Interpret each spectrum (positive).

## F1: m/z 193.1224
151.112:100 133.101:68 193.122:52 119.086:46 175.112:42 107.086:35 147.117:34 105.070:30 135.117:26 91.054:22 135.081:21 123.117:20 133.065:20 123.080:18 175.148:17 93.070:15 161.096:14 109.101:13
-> Ion formula C12H17O2+; adduct and structure open. (p = 1.00). Retention time: 409 s.
Fragment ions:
  91.054: C7H7+
  93.070: C7H9+
  105.070: C8H9+
  107.086: C8H11+
  109.101: C8H13+
  119.086: C9H11+
  123.117: C9H15+
  133.065: C9H9O+
  135.081: C9H11O+
  135.117: C10H15+
  147.117: C11H15+
  151.112: C10H15O+
  161.096: C11H13O+
  175.112: C12H15O+
  193.122: precursor

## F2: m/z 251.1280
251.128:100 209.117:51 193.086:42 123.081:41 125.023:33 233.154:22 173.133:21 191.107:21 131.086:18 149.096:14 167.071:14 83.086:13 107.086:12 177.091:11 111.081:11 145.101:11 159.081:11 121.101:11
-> Ion formula C14H19O4+; adduct and structure open. (p = 1.00). Retention time: 410 s.
Fragment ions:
  83.086: C6H11+
  107.086: C8H11+
  111.081: C7H11O+
  125.023: C6H5O3+
  131.086: C10H11+
  145.101: C11H13+
  149.096: C10H13O+
  159.081: C11H11O+
  167.071: C9H11O3+
  173.133: C13H17+
  177.091: C11H13O2+
  191.107: C12H15O2+
  193.086: C11H13O3+
  209.117: C12H17O3+
  251.128: precursor

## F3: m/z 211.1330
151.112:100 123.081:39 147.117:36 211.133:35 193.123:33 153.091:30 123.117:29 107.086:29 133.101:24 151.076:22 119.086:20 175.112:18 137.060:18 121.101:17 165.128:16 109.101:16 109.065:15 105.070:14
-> Ion formula C12H19O3+; adduct and structure open. (p = 1.00). Retention time: 411 s.
Fragment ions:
  105.070: C8H9+
  107.086: C8H11+
  109.065: C7H9O+
  109.101: C8H13+
  119.086: C9H11+
  123.117: C9H15+
  137.060: C8H9O2+
  147.117: C11H15+
  151.076: C9H11O2+
  151.112: C10H15O+
  153.091: C9H13O2+
  165.128: C11H17O+
  175.112: C12H15O+
  193.123: C12H17O2+
  211.133: precursor

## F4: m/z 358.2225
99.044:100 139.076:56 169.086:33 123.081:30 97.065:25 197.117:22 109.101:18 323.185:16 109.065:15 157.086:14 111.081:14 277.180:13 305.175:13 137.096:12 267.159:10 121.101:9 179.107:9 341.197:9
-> Likely formula C18H28O6 ([M+NH4]+, ion C18H32NO6+). (p = 0.96). Retention time: 411 s.
Fragment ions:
  97.065: C6H9O+
  99.044: C5H7O2+
  109.065: C7H9O+
  109.101: C8H13+
  111.081: C7H11O+
  139.076: C8H11O2+
  157.086: C8H13O3+
  169.086: C9H13O3+
  179.107: C11H15O2+
  197.117: C11H17O3+
  267.159: C15H23O4+
  277.180: C17H25O3+
  305.175: C18H25O4+
  323.185: C18H27O5+
  341.197: C18H29O6+

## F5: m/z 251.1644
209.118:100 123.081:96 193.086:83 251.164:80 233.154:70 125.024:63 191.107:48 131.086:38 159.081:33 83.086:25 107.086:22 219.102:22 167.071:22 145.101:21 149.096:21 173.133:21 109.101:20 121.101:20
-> Ion formula C15H23O3+; adduct and structure open. (p = 1.00). Retention time: 412 s.
Fragment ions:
  83.086: C6H11+
  107.086: C8H11+
  109.101: C8H13+
  125.024: C6H5O3+
  131.086: C10H11+
  145.101: C11H13+
  149.096: C10H13O+
  167.071: C9H11O3+
  173.133: C13H17+
  191.107: C12H15O2+
  193.086: C11H13O3+
  209.118: C12H17O3+
  233.154: C15H21O2+
  251.164: precursor

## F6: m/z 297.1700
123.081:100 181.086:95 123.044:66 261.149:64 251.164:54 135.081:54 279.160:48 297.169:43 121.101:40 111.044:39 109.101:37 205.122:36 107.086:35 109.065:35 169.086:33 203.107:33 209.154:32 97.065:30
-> Ion formula C16H25O5+; adduct and structure open. (p = 1.00). Retention time: 412 s.
Fragment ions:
  97.065: C6H9O+
  107.086: C8H11+
  109.065: C7H9O+
  109.101: C8H13+
  111.044: C6H7O2+
  123.044: C7H7O2+
  135.081: C9H11O+
  169.086: C9H13O3+
  181.086: C10H13O3+
  203.107: C13H15O2+
  205.122: C13H17O2+
  209.154: C13H21O2+
  251.164: C15H23O3+
  261.149: C16H21O3+
  279.160: C16H23O4+
  297.169: precursor

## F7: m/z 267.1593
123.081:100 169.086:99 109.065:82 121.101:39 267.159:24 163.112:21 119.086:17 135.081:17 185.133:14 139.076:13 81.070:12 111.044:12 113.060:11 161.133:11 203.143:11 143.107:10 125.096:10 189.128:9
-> Ion formula C15H23O4+; adduct and structure open. (p = 1.00). Retention time: 413 s.
Fragment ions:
  81.070: C6H9+
  109.065: C7H9O+
  111.044: C6H7O2+
  113.060: C6H9O2+
  119.086: C9H11+
  125.096: C8H13O+
  135.081: C9H11O+
  139.076: C8H11O2+
  143.107: C8H15O2+
  161.133: C12H17+
  163.112: C11H15O+
  169.086: C9H13O3+
  185.133: C14H17+
  189.128: C13H17O+
  203.143: C14H19O+
  267.159: precursor

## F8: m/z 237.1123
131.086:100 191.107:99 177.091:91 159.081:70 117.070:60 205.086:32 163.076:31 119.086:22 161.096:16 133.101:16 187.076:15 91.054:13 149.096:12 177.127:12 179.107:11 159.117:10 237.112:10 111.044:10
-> Ion formula C13H17O4+; adduct and structure open. (p = 1.00). Retention time: 414 s.
Fragment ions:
  91.054: C7H7+
  111.044: C6H7O2+
  117.070: C9H9+
  119.086: C9H11+
  131.086: C10H11+
  149.096: C10H13O+
  159.081: C11H11O+
  159.117: C12H15+
  161.096: C11H13O+
  163.076: C10H11O2+
  177.091: C11H13O2+
  179.107: C11H15O2+
  187.076: C12H11O2+
  191.107: C12H15O2+
  205.086: C12H13O3+
  237.112: precursor

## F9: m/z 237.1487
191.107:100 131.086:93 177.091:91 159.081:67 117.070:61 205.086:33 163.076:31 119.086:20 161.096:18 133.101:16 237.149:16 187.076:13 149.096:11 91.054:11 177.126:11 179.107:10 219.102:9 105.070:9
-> Ion formula C14H21O3+; adduct and structure open. (p = 1.00). Retention time: 414 s.
Fragment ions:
  91.054: C7H7+
  105.070: C8H9+
  117.070: C9H9+
  119.086: C9H11+
  131.086: C10H11+
  149.096: C10H13O+
  159.081: C11H11O+
  161.096: C11H13O+
  163.076: C10H11O2+
  177.091: C11H13O2+
  179.107: C11H15O2+
  191.107: C12H15O2+
  237.149: precursor

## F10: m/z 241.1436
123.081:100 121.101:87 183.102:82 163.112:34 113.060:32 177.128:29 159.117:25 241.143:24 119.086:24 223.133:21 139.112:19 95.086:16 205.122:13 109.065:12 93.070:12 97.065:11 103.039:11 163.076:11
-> Ion formula C13H21O4+; adduct and structure open. (p = 0.99). Retention time: 416 s.
Fragment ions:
  93.070: C7H9+
  95.086: C7H11+
  97.065: C6H9O+
  103.039: C4H7O3+
  109.065: C7H9O+
  113.060: C6H9O2+
  119.086: C9H11+
  139.112: C9H15O+
  159.117: C12H15+
  163.076: C10H11O2+
  163.112: C11H15O+
  177.128: C12H17O+
  183.102: C10H15O3+
  205.122: C13H17O2+
  223.133: C13H19O3+
  241.143: precursor

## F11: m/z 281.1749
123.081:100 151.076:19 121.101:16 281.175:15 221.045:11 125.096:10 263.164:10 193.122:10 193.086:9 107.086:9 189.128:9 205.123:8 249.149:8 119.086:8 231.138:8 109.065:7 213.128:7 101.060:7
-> Ion formula C16H25O4+; adduct and structure open. (p = 1.00). Retention time: 416 s.
Fragment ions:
  101.060: C5H9O2+
  107.086: C8H11+
  109.065: C7H9O+
  119.086: C9H11+
  125.096: C8H13O+
  151.076: C9H11O2+
  189.128: C13H17O+
  193.086: C11H13O3+
  193.122: C12H17O2+
  205.123: C13H17O2+
  213.128: C15H17O+
  231.138: C15H19O2+
  249.149: C15H21O3+
  263.164: C16H23O3+
  281.175: precursor

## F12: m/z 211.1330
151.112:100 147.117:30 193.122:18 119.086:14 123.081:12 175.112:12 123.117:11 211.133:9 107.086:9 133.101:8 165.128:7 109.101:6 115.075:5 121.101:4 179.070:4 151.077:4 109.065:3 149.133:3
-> Ion formula C12H19O3+; adduct and structure open. (p = 1.00). Retention time: 417 s.
Fragment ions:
  107.086: C8H11+
  109.101: C8H13+
  115.075: C6H11O2+
  119.086: C9H11+
  123.117: C9H15+
  147.117: C11H15+
  151.112: C10H15O+
  165.128: C11H17O+
  175.112: C12H15O+
  193.122: C12H17O2+
  211.133: precursor

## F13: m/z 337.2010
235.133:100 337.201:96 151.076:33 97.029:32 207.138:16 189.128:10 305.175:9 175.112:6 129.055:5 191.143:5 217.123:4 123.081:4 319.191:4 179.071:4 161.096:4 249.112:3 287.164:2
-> Likely formula C19H28O5 ([M+H]+, ion C19H29O5+). (p = 0.83). Retention time: 417 s.
Fragment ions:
  97.029: C5H5O2+
  129.055: C6H9O3+
  151.076: C9H11O2+
  175.112: C12H15O+
  189.128: C13H17O+
  191.143: C13H19O+
  207.138: C13H19O2+
  217.123: C14H17O2+
  235.133: C14H19O3+
  305.175: C18H25O4+
  337.201: precursor

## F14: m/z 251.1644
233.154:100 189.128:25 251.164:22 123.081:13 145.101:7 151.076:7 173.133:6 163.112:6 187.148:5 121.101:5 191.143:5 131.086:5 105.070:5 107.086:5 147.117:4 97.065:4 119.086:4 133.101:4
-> Ion formula C15H23O3+; adduct and structure open. (p = 1.00). Retention time: 418 s.
Fragment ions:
  97.065: C6H9O+
  105.070: C8H9+
  107.086: C8H11+
  119.086: C9H11+
  131.086: C10H11+
  145.101: C11H13+
  147.117: C11H15+
  151.076: C9H11O2+
  163.112: C11H15O+
  173.133: C13H17+
  187.148: C14H19+
  189.128: C13H17O+
  191.143: C13H19O+
  233.154: C15H21O2+
  251.164: precursor

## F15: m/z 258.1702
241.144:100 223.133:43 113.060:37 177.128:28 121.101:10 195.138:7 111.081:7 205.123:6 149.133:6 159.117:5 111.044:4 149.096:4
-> Ion formula C13H24NO4+; adduct and structure open. (p = 1.00). Retention time: 419 s.
Fragment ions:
  111.044: C6H7O2+
  111.081: C7H11O+
  113.060: C6H9O2+
  149.133: C11H17+
  159.117: C12H15+
  177.128: C12H17O+
  195.138: C12H19O2+
  205.123: C13H17O2+
  223.133: C13H19O3+
  241.144: C13H21O4+

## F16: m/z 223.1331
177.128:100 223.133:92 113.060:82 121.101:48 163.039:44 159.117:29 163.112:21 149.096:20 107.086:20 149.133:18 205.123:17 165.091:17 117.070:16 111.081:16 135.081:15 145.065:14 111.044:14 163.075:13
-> Ion formula C13H19O3+; adduct and structure open. (p = 1.00) Co-elutes with F10, which gives this ion as a fragment: possibly formed in the source. Retention time: 419 s.
Fragment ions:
  107.086: C8H11+
  111.044: C6H7O2+
  111.081: C7H11O+
  113.060: C6H9O2+
  117.070: C9H9+
  135.081: C9H11O+
  145.065: C10H9O+
  149.096: C10H13O+
  149.133: C11H17+
  159.117: C12H15+
  163.075: C10H11O2+
  163.112: C11H15O+
  165.091: C10H13O2+
  177.128: C12H17O+
  205.123: C13H17O2+
  223.133: precursor

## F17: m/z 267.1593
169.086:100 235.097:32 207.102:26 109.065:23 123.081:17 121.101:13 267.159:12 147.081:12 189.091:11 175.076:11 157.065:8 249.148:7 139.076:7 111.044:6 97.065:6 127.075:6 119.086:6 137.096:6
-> Ion formula C15H23O4+; adduct and structure open. (p = 1.00). Retention time: 419 s.
Fragment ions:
  97.065: C6H9O+
  109.065: C7H9O+
  111.044: C6H7O2+
  119.086: C9H11+
  127.075: C7H11O2+
  139.076: C8H11O2+
  147.081: C10H11O+
  169.086: C9H13O3+
  189.091: C12H13O2+
  207.102: C12H15O3+
  249.148: C15H21O3+
  267.159: precursor

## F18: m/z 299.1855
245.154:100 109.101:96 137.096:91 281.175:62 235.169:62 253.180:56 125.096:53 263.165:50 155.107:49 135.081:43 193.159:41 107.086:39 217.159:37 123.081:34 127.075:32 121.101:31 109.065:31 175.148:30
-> Ion formula C16H27O5+; adduct and structure open. (p = 0.99). Retention time: 420 s.
Fragment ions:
  107.086: C8H11+
  109.065: C7H9O+
  109.101: C8H13+
  125.096: C8H13O+
  127.075: C7H11O2+
  135.081: C9H11O+
  155.107: C9H15O2+
  175.148: C13H19+
  193.159: C13H21O+
  217.159: C15H21O+
  235.169: C15H23O2+
  245.154: C16H21O2+
  253.180: C15H25O3+
  263.165: C16H23O3+
  281.175: C16H25O4+

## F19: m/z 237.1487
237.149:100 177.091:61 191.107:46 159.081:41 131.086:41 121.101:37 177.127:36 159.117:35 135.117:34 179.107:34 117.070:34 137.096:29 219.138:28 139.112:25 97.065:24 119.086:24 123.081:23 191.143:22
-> Ion formula C14H21O3+; adduct and structure open. (p = 1.00). Retention time: 421 s.
Fragment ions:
  97.065: C6H9O+
  117.070: C9H9+
  119.086: C9H11+
  131.086: C10H11+
  135.117: C10H15+
  139.112: C9H15O+
  159.081: C11H11O+
  159.117: C12H15+
  177.091: C11H13O2+
  177.127: C12H17O+
  179.107: C11H15O2+
  191.107: C12H15O2+
  191.143: C13H19O+
  219.138: C14H19O2+
  237.149: precursor

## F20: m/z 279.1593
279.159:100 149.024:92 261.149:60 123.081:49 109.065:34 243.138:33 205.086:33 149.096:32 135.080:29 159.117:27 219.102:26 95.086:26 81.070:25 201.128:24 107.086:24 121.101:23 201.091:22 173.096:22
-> Ion formula C16H23O4+; adduct and structure open. (p = 1.00). Retention time: 421 s.
Fragment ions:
  81.070: C6H9+
  95.086: C7H11+
  107.086: C8H11+
  109.065: C7H9O+
  135.080: C9H11O+
  149.024: C8H5O3+
  149.096: C10H13O+
  159.117: C12H15+
  173.096: C12H13O+
  201.091: C13H13O2+
  201.128: C14H17O+
  205.086: C12H13O3+
  219.102: C13H15O3+
  243.138: C16H19O2+
  261.149: C16H21O3+
  279.159: precursor

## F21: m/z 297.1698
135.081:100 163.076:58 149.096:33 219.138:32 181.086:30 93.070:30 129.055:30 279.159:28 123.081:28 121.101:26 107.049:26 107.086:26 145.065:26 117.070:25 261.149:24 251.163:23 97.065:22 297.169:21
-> Ion formula C16H25O5+; adduct and structure open. (p = 1.00). Retention time: 422 s.
Fragment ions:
  93.070: C7H9+
  97.065: C6H9O+
  107.049: C7H7O+
  107.086: C8H11+
  117.070: C9H9+
  129.055: C6H9O3+
  135.081: C9H11O+
  145.065: C10H9O+
  149.096: C10H13O+
  163.076: C10H11O2+
  181.086: C10H13O3+
  219.138: C14H19O2+
  261.149: C16H21O3+
  279.159: C16H23O4+
  297.169: precursor

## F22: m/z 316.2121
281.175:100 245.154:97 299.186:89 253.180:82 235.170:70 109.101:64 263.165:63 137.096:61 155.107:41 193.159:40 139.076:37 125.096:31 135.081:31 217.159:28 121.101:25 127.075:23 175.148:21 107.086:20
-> Likely formula C16H26O5 ([M+NH4]+, ion C16H30NO5+). (p = 0.96). Retention time: 422 s.
Fragment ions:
  107.086: C8H11+
  109.101: C8H13+
  125.096: C8H13O+
  127.075: C7H11O2+
  135.081: C9H11O+
  139.076: C8H11O2+
  155.107: C9H15O2+
  175.148: C13H19+
  193.159: C13H21O+
  217.159: C15H21O+
  235.170: C15H23O2+
  245.154: C16H21O2+
  253.180: C15H25O3+
  263.165: C16H23O3+
  281.175: C16H25O4+
  299.186: C16H27O5+

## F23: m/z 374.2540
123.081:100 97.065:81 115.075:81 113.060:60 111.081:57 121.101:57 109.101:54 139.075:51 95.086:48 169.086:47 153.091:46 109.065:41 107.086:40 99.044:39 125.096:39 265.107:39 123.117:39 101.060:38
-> Likely formula C19H32O6 ([M+NH4]+, ion C19H36NO6+). (p = 0.90). Retention time: 423 s.
Fragment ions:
  95.086: C7H11+
  97.065: C6H9O+
  99.044: C5H7O2+
  101.060: C5H9O2+
  107.086: C8H11+
  109.065: C7H9O+
  109.101: C8H13+
  111.081: C7H11O+
  113.060: C6H9O2+
  115.075: C6H11O2+
  123.117: C9H15+
  125.096: C8H13O+
  139.075: C8H11O2+
  153.091: C9H13O2+
  169.086: C9H13O3+

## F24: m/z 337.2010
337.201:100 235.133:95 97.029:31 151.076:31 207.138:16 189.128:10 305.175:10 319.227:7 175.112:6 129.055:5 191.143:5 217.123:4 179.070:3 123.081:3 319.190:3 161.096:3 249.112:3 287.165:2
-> Ion formula C19H29O5+; adduct and structure open. (p = 1.00). Retention time: 423 s.
Fragment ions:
  97.029: C5H5O2+
  129.055: C6H9O3+
  151.076: C9H11O2+
  175.112: C12H15O+
  189.128: C13H17O+
  191.143: C13H19O+
  207.138: C13H19O2+
  235.133: C14H19O3+
  305.175: C18H25O4+
  337.201: precursor

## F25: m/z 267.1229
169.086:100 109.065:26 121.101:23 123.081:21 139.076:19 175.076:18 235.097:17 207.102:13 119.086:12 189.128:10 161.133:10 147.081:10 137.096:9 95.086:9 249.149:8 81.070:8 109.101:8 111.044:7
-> Ion formula C14H19O5+; adduct and structure open. (p = 1.00). Retention time: 423 s.
Fragment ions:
  81.070: C6H9+
  95.086: C7H11+
  109.065: C7H9O+
  109.101: C8H13+
  111.044: C6H7O2+
  119.086: C9H11+
  139.076: C8H11O2+
  147.081: C10H11O+
  161.133: C12H17+
  169.086: C9H13O3+
  175.076: C11H11O2+
  189.128: C13H17O+
  207.102: C12H15O3+
  235.097: C13H15O4+

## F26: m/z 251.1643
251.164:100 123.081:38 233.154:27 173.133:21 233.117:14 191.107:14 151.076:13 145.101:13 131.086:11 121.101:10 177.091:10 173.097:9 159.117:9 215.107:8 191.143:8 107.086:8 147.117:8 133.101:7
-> Ion formula C15H23O3+; adduct and structure open. (p = 1.00). Retention time: 424 s.
Fragment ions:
  107.086: C8H11+
  131.086: C10H11+
  145.101: C11H13+
  147.117: C11H15+
  151.076: C9H11O2+
  159.117: C12H15+
  173.097: C12H13O+
  173.133: C13H17+
  177.091: C11H13O2+
  191.107: C12H15O2+
  191.143: C13H19O+
  233.154: C15H21O2+
  251.164: precursor

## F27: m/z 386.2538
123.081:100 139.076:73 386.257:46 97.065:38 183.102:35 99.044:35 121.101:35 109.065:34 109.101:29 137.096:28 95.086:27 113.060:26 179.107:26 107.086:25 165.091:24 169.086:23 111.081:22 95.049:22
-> Likely formula C20H32O6 ([M+NH4]+, ion C20H36NO6+). (p = 0.92). Retention time: 425 s.
Fragment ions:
  95.049: C6H7O+
  95.086: C7H11+
  97.065: C6H9O+
  99.044: C5H7O2+
  107.086: C8H11+
  109.065: C7H9O+
  109.101: C8H13+
  111.081: C7H11O+
  113.060: C6H9O2+
  139.076: C8H11O2+
  165.091: C10H13O2+
  169.086: C9H13O3+
  179.107: C11H15O2+
  183.102: C10H15O3+
  386.257: precursor

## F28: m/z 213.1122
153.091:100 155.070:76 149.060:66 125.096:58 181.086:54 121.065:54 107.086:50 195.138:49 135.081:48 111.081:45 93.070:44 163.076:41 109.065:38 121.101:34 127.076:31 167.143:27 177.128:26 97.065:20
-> Ion formula C11H17O4+; adduct and structure open. Possibly formed in the source. (p = 0.99). Retention time: 425 s.
Fragment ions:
  93.070: C7H9+
  97.065: C6H9O+
  107.086: C8H11+
  109.065: C7H9O+
  111.081: C7H11O+
  121.065: C8H9O+
  125.096: C8H13O+
  127.076: C7H11O2+
  135.081: C9H11O+
  149.060: C9H9O2+
  153.091: C9H13O2+
  155.070: C8H11O3+
  163.076: C10H11O2+
  181.086: C10H13O3+

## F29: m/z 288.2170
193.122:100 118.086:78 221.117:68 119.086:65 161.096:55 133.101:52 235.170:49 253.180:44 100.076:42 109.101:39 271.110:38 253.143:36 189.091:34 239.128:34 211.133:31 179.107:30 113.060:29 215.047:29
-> Ion formula C15H30NO4+; adduct and structure open. (p = 1.00). Retention time: 426 s.
Fragment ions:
  109.101: C8H13+
  113.060: C6H9O2+
  119.086: C9H11+
  193.122: C12H17O2+
  211.133: C12H19O3+
  235.170: C15H23O2+
  253.180: C15H25O3+

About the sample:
Sample origin: Pseudo-nitzschia cuspidata
MS platform: Q Exactive
Method: Q Exactive
Treatment: jasmonic acid
Title: 220420 PcuspJA EnvMetabOrbi
Accession: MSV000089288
